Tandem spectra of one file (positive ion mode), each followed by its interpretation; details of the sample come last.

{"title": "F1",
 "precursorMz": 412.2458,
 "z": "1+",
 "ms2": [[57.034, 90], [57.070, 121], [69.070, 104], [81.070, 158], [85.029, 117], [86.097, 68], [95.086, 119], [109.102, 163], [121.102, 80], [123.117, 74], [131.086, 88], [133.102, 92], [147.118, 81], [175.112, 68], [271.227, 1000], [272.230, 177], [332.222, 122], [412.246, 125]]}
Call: LPE 13:0, C18H38NO7P, [M+H]+; lysophosphatidylethanolamine by its class-specific fragments. Observed at 264 s.
Assigned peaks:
  m/z 57.034 C3H5O+
  m/z 57.070 C4H9+
  m/z 69.070 C5H9+
  m/z 81.070 C6H9+
  m/z 85.029 C4H5O2+
  m/z 95.086 C7H11+
  m/z 109.102 C8H13+
  m/z 121.102 C9H13+
  m/z 123.117 C9H15+
  m/z 131.086 C10H11+
  m/z 133.102 C10H13+
  m/z 147.118 C11H15+
  m/z 175.112 C12H15O+
  m/z 271.227 C16H31O3+ (C2H8NO4P lost)
  m/z 412.246 C18H39NO7P+ precursor

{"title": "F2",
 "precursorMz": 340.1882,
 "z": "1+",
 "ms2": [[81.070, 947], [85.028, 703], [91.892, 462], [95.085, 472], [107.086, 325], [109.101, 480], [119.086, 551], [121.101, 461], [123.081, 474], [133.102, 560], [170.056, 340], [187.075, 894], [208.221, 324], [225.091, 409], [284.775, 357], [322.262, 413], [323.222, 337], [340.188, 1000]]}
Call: Ion formula C19H27NNaO3+; adduct and structure open. This ion alone may not settle the call. Observed at 265 s.
Assigned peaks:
  m/z 81.070 C6H9+
  m/z 85.028 C4H5O2+
  m/z 95.085 C7H11+
  m/z 107.086 C8H11+
  m/z 109.101 C8H13+
  m/z 119.086 C9H11+
  m/z 121.101 C9H13+
  m/z 123.081 C8H11O+
  m/z 133.102 C10H13+
  m/z 187.075 C12H11O2+ (C7H16NNaO lost)
  m/z 340.188 C19H27NNaO3+ precursor

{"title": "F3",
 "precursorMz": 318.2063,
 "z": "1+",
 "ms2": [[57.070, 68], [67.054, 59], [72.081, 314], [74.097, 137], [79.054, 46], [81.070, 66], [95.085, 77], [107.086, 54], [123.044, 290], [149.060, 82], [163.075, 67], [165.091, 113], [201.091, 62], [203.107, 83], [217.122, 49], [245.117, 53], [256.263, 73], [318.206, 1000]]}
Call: Ion formula C19H28NO3+; adduct and structure open. Observed at 264 s.
Assigned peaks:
  m/z 57.070 C4H9+
  m/z 67.054 C5H7+
  m/z 72.081 C4H10N+
  m/z 74.097 C4H12N+
  m/z 79.054 C6H7+
  m/z 81.070 C6H9+
  m/z 95.085 C7H11+
  m/z 107.086 C8H11+
  m/z 123.044 C7H7O2+ (C12H21NO lost)
  m/z 149.060 C9H9O2+ (C10H19NO lost)
  m/z 163.075 C10H11O2+ (C9H17NO lost)
  m/z 165.091 C10H13O2+ (C9H15NO lost)
  m/z 201.091 C13H13O2+ (C6H15NO lost)
  m/z 203.107 C13H15O2+ (C6H13NO lost)
  m/z 217.122 C14H17O2+ (C5H11NO lost)
  m/z 245.117 C15H17O3+ (C4H11N lost)
  m/z 318.206 C19H28NO3+ precursor

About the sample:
Sample origin: Homo sapiens
Acquired on: Q Exactive
Study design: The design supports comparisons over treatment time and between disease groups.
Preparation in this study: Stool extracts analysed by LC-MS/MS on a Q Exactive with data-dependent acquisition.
Material: feces
Time: week 14
Clinical group: ulcerative colitis
Dataset: Untargeted Metabolomics Samples UCSD
